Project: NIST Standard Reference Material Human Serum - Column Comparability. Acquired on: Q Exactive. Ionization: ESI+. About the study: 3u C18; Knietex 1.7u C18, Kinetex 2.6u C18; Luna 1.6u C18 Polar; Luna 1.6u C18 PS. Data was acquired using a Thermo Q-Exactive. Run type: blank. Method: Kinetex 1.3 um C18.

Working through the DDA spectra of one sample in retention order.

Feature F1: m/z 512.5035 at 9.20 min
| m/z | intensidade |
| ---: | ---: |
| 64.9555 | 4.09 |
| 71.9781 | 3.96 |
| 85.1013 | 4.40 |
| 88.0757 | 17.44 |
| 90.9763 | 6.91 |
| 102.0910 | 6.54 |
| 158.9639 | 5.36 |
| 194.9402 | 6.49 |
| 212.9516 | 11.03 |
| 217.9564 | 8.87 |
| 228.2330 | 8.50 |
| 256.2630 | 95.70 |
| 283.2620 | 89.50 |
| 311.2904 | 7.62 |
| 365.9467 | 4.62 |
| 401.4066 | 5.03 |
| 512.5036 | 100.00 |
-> Ion formula C32H66NO3+; adduct and structure open.
Assigned peaks: 85.1013 C6H13+ | 88.0757 C4H10NO+ | 102.0910 C5H12NO+ | 228.2330 C14H30NO+ | 256.2630 C16H34NO+ | 283.2620 C18H35O2+ | 512.5036 C32H66NO3+ precursor

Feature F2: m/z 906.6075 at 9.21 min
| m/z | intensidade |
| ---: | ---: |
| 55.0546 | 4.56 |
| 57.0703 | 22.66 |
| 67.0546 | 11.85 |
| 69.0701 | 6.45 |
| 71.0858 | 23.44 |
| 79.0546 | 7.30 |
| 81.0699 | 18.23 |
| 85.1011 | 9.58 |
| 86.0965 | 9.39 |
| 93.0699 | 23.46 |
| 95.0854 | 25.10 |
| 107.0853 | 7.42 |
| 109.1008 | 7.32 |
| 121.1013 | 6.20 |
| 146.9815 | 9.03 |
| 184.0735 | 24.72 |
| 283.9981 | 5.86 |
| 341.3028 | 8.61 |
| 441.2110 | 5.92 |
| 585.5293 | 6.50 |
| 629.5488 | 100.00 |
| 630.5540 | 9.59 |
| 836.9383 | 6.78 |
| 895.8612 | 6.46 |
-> Ion formula C47H89NO13P+; adduct and structure open.
Assigned peaks: 55.0546 C4H7+ | 57.0703 C4H9+ | 67.0546 C5H7+ | 69.0701 C5H9+ | 71.0858 C5H11+ | 79.0546 C6H7+ | 81.0699 C6H9+ | 85.1011 C6H13+ | 93.0699 C7H9+ | 95.0854 C7H11+ | 107.0853 C8H11+ | 109.1008 C8H13+ | 121.1013 C9H13+ | 184.0735 C5H15NO4P+ | 341.3028 C21H41O3+ | 441.2110 C22H33O9+ | 629.5488 C41H73O4+

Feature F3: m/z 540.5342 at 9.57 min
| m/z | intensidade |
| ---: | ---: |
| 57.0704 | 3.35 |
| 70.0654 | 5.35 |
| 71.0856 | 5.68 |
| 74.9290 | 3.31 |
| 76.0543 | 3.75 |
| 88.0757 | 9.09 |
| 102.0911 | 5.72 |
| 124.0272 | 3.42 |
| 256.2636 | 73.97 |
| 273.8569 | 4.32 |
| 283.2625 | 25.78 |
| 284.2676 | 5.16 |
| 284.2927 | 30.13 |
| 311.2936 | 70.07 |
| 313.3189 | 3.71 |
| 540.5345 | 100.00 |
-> Ion formula C34H70NO3+; adduct and structure open.
Assigned peaks: 57.0704 C4H9+ | 70.0654 C4H8N+ | 71.0856 C5H11+ | 88.0757 C4H10NO+ | 102.0911 C5H12NO+ | 256.2636 C16H34NO+ | 283.2625 C18H35O2+ | 311.2936 C20H39O2+ | 540.5345 C34H70NO3+ precursor

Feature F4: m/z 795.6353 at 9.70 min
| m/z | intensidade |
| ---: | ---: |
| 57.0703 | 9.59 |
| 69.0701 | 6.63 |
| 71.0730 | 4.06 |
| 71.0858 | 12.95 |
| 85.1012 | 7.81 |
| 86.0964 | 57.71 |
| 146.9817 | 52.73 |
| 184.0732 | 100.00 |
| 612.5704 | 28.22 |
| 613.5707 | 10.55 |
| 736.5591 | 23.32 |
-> Ion formula C44H89N2NaO6P+; adduct and structure open.
Assigned peaks: 57.0703 C4H9+ | 69.0701 C5H9+ | 71.0858 C5H11+ | 85.1012 C6H13+ | 86.0964 C5H12N+ | 146.9817 C2H5NaO4P+ | 736.5591 C41H80NNaO6P+ loss of C3H9N

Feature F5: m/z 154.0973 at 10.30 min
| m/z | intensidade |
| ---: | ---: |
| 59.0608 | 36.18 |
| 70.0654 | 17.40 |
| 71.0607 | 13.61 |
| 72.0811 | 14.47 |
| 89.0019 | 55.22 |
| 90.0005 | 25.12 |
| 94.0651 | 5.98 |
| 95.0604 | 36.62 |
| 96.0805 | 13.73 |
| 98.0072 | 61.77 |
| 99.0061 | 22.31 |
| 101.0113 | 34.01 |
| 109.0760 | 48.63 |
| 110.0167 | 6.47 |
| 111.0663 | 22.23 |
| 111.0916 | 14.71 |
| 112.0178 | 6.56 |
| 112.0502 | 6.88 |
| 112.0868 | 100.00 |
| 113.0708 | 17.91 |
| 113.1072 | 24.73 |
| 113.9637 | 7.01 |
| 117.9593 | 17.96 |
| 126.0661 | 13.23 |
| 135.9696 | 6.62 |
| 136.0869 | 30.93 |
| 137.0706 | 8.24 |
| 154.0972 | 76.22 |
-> Likely formula C7H11N3O ([M+H]+, ion C7H12N3O+).
Assigned peaks: 59.0608 C2H7N2+ loss of C5H5NO | 70.0654 C4H8N+ loss of C3H4N2O | 71.0607 C3H7N2+ loss of C4H5NO | 72.0811 C4H10N+ loss of C3H2N2O | 94.0651 C6H8N+ loss of CH4N2O | 95.0604 C5H7N2+ loss of C2H5NO | 96.0805 C6H10N+ loss of CH2N2O | 109.0760 C6H9N2+ loss of CH3NO | 111.0916 C6H11N2+ loss of HNCO | 112.0502 C4H6N3O+ loss of C3H6 | 112.0868 C5H10N3+ loss of C2H2O | 113.0708 C5H9N2O+ loss of C2H3N | 126.0661 C5H8N3O+ loss of C2H4 | 136.0869 C7H10N3+ loss of H2O | 137.0706 C7H9N2O+ loss of NH3 | 154.0972 C7H12N3O+ precursor
Possible structures for C7H11N3O [M+H]+ (probability): N-Acetylhistamine, CC(=O)NCCc1c[nH]cn1 0.34 | not listed 0.66

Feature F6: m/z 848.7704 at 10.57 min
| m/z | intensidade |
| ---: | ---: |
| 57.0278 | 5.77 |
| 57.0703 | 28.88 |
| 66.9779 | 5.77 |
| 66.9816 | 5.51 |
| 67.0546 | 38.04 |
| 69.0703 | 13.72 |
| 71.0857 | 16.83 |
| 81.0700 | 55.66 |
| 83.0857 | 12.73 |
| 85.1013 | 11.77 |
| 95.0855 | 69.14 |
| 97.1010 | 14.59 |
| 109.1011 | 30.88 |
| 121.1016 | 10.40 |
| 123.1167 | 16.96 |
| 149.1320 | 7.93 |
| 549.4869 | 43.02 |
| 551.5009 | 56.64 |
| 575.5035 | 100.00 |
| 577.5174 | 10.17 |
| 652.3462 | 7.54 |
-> [M+NH4]+ of TG 50:2, C53H98O6 (rule-based lipid annotation).
Assigned peaks: 57.0703 C4H9+ | 67.0546 C5H7+ | 69.0703 C5H9+ | 71.0857 C5H11+ | 81.0700 C6H9+ | 83.0857 C6H11+ | 85.1013 C6H13+ | 95.0855 C7H11+ | 97.1010 C7H13+ | 109.1011 C8H13+ | 121.1016 C9H13+ | 123.1167 C9H15+ | 149.1320 C11H17+ | 549.4869 C35H65O4+ | 551.5009 C35H67O4+ | 575.5035 C37H67O4+ | 577.5174 C37H69O4+

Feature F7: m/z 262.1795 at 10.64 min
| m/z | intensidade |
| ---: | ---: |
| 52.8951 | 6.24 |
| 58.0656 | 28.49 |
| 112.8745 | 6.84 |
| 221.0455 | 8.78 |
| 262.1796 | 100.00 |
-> Ion formula C16H24NO2+; adduct and structure open.
Assigned peaks: 58.0656 C3H8N+ | 262.1796 C16H24NO2+ precursor
Possible structures for C16H25NO3 [M+H-H2O]+ (probability): Axomadol, COc1cccc(C2(O)CC(O)CCC2CN(C)C)c1 0.30 | not listed 0.70

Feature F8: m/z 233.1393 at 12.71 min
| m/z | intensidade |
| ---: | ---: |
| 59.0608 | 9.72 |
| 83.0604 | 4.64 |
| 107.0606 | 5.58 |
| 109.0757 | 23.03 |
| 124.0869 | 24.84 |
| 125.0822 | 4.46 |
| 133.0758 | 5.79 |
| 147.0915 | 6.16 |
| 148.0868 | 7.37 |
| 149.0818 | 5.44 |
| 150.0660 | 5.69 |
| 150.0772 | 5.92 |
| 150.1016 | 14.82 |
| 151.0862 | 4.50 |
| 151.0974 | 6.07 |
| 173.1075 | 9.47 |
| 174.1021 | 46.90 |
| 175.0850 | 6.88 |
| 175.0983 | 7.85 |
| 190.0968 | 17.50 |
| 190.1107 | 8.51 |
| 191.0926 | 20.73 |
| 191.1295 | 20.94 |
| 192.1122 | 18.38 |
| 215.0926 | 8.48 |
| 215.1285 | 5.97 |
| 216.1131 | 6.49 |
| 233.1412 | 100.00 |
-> Tentative composition C12H17N4O+.
Assigned peaks: 59.0608 C2H7N2+ loss of C10H10N2O | 83.0604 C4H7N2+ loss of C8H10N2O | 107.0606 C6H7N2+ loss of C6H10N2O | 109.0757 C6H9N2+ loss of C6H8N2O | 124.0869 C6H10N3+ loss of C6H7NO | 125.0822 C5H9N4+ loss of C7H8O | 133.0758 C8H9N2+ loss of C4H8N2O | 147.0915 C9H11N2+ loss of C3H6N2O | 148.0868 C8H10N3+ loss of C4H7NO | 149.0818 C7H9N4+ loss of C5H8O | 150.0660 C7H8N3O+ loss of C5H9N | 150.1016 C8H12N3+ loss of C4H5NO | 151.0862 C8H11N2O+ loss of C4H6N2 | 151.0974 C7H11N4+ loss of C5H6O | 173.1075 C11H13N2+ loss of CH4N2O | 174.1021 C10H12N3+ loss of C2H5NO | 175.0983 C9H11N4+ loss of C3H6O | 190.0968 C10H12N3O+ loss of C2H5N | 190.1107 C11H14N2O+• | 191.0926 C9H11N4O+ loss of C3H6 | 191.1295 C10H15N4+ loss of C2H2O | 192.1122 C10H14N3O+ loss of C2H3N | 215.1285 C12H15N4+ loss of H2O | 216.1131 C12H14N3O+ loss of NH3 | 233.1412 C12H17N4O+ precursor

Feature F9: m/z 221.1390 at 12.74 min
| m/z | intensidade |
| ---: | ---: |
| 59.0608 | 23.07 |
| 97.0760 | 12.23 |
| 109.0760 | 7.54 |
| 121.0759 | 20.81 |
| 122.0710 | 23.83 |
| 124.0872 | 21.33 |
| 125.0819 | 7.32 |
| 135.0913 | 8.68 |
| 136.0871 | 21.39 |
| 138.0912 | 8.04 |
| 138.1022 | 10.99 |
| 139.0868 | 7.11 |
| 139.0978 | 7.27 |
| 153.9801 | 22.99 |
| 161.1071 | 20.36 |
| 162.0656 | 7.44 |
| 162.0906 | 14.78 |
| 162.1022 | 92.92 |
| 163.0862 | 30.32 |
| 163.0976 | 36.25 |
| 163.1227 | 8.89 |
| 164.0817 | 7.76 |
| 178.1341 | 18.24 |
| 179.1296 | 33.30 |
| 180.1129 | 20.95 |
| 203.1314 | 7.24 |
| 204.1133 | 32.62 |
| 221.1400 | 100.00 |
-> Tentative composition C11H17N4O+.
Assigned peaks: 59.0608 C2H7N2+ loss of C9H10N2O | 97.0760 C5H9N2+ loss of C6H8N2O | 109.0760 C6H9N2+ loss of C5H8N2O | 121.0759 C7H9N2+ loss of C4H8N2O | 122.0710 C6H8N3+ loss of C5H9NO | 124.0872 C6H10N3+ loss of C5H7NO | 125.0819 C5H9N4+ loss of C6H8O | 135.0913 C8H11N2+ loss of C3H6N2O | 136.0871 C7H10N3+ loss of C4H7NO | 138.0912 C8H12NO+ loss of C3H5N3 | 138.1022 C7H12N3+ loss of C4H5NO | 139.0868 C7H11N2O+ loss of C4H6N2 | 139.0978 C6H11N4+ loss of C5H6O | 161.1071 C10H13N2+ loss of CH4N2O | 162.0656 C8H8N3O+ loss of C3H9N | 162.0906 C10H12NO+ loss of CH5N3 | 162.1022 C9H12N3+ loss of C2H5NO | 163.0862 C9H11N2O+ loss of C2H6N2 | 163.0976 C8H11N4+ loss of C3H6O | 163.1227 C10H15N2+ loss of CH2N2O | 164.0817 C8H10N3O+ loss of C3H7N | 178.1341 C10H16N3+ loss of HNCO | 179.1296 C9H15N4+ loss of C2H2O | 180.1129 C9H14N3O+ loss of C2H3N | 204.1133 C11H14N3O+ loss of NH3 | 221.1400 C11H17N4O+ precursor
